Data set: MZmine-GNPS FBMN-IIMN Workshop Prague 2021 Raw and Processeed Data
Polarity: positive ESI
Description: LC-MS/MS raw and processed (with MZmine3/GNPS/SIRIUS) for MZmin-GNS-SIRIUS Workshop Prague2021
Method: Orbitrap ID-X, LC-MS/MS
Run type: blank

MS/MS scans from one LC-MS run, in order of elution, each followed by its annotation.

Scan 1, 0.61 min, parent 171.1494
55.0540 46 C4H7+ loss of C5H12N2O
57.0696 4 C4H9+ loss of C5H10N2O
72.0440 100 C3H6NO+ loss of C6H13N
78.9967 11
82.9329 7
83.0851 19 C6H11+ loss of C3H8N2O
88.9522 4
89.0706 22 C3H9N2O+ loss of C6H10
97.0072 7
118.9541 6
ID: C9H19N2O+; most likely C9H18N2O as [M+H]+. No structure assigned.
Candidates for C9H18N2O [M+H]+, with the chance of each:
  24% 3-Cyclohexyl-1,1-dimethylurea, CN(C)C(=O)NC1CCCCC1
  76% other

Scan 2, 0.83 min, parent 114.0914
55.0177 14 C3H3O+ loss of C3H9N
55.0541 38 C4H7+ loss of C2H5NO
67.0540 13 C5H7+ loss of CH5NO
69.0697 59 C5H9+ loss of CH3NO
72.9370 11
76.9981 20
79.0540 74 C6H7+ loss of H2O + NH3
86.0034 36
96.0806 30 C6H10N+ loss of H2O
114.0912 100 C6H12NO+ precursor
ID: The ion is C6H12NO+.

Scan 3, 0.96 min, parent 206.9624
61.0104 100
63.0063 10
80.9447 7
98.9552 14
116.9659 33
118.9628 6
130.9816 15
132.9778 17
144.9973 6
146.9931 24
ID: Not annotated.

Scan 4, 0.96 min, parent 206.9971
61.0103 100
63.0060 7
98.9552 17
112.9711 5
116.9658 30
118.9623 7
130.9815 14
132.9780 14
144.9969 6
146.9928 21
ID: No confident match or formula.

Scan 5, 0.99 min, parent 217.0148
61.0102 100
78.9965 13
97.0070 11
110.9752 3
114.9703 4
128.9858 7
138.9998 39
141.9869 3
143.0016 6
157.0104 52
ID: No confident match or formula.
